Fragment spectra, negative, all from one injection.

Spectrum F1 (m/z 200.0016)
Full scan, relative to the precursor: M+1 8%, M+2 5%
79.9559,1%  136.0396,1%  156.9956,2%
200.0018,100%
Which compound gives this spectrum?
Likely formula C7H7NO4S ([M-H]-, ion C7H6NO4S-). Likely class: Benzene and substituted derivatives. RT 1.9 min. Collision energy 30.
Structure candidates for C7H7NO4S [M-H]-, most likely first: 2-carbamoylbenzenesulfonic acid, NC(=O)c1ccccc1S(=O)(=O)O 12% | 3-carbamoylbenzene-1-sulfonic acid, NC(=O)c1cccc(S(=O)(=O)O)c1 11% | 4-carbamoylbenzenesulfonic acid, NC(=O)c1ccc(S(=O)(=O)O)cc1 4% | something else 73%

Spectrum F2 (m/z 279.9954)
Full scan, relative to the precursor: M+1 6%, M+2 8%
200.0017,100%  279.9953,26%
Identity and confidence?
Likely formula C8H11NO6S2 ([M-H]-, ion C8H10NO6S2-). RT 1.5 min. Collision energy 30.

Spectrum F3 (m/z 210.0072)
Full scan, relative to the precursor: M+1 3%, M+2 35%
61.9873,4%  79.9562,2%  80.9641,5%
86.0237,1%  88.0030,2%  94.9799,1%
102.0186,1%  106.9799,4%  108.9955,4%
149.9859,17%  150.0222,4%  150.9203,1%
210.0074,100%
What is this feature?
Composition C5H8NO6S-; not identified further. Likely class: Carboxylic acids and derivatives. RT 1.6 min. Collision energy 30.

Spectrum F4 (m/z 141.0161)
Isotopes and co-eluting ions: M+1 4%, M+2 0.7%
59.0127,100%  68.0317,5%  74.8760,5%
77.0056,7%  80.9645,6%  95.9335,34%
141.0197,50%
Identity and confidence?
Unknown. RT 1.8 min. Collision energy 30.

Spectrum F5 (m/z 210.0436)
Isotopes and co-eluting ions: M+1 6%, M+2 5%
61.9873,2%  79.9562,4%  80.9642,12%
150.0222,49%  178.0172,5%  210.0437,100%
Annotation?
Composition C6H12NO5S-; not identified further. Likely class: Carboxylic acids and derivatives. RT 2.0 min. Collision energy 30.

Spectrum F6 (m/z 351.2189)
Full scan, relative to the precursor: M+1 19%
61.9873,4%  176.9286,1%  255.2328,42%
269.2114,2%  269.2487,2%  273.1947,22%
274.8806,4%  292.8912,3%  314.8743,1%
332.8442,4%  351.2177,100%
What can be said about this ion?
No annotation. RT 1.3 min. Collision energy 30.

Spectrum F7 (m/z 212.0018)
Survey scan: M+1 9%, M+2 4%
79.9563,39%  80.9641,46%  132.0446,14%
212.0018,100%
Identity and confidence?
Composition C8H6NO4S-; not identified further. Likely class: Organic sulfuric acids and derivatives. RT 1.4 min. Collision energy 30.

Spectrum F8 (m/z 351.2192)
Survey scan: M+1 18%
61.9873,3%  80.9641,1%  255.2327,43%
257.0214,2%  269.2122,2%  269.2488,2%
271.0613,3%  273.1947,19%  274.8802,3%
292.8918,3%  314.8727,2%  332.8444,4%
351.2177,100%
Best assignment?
No annotation. RT 1.5 min. Collision energy 30.

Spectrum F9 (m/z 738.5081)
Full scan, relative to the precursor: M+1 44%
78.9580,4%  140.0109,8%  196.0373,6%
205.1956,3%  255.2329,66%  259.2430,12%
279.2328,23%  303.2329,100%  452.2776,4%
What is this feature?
phosphatidylethanolamine; PE 36:4; C41H74NO8P; [M-H]-. RT 2.2 min. Collision energy 30.

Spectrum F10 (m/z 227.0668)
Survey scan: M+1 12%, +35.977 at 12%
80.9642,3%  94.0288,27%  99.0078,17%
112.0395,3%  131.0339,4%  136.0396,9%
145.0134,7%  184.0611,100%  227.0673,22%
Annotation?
C9H12N2O5, seen as [M-H]-. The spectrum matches deoxyuridine, O=c1nc(O)ccn1C1CC(O)C(CO)O1 (MSI level 2). Belongs to Nucleosides, nucleotides, and analogues > Pyrimidine nucleosides. RT 1.5 min. Collision energy 30.

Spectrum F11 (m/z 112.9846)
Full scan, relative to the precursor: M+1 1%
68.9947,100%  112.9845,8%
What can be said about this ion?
Unassigned. RT 2.6 min. Collision energy 30.

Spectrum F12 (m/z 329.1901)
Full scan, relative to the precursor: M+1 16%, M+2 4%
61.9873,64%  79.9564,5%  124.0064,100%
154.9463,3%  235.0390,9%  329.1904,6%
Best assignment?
Formula only (level 4): ion C16H29N2O3S-; adduct uncertain. RT 1.8 min. Collision energy 30.

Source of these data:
Organism: Mus musculus
Instrument: Thermo Q Exactive HF-X Orbitrap
Sample metadata: method: HILIC negative mode; treatment: fed (control); extract: acetonitrile/methanol/water 4/4/2; material: Liver; genotype: wild type
Project: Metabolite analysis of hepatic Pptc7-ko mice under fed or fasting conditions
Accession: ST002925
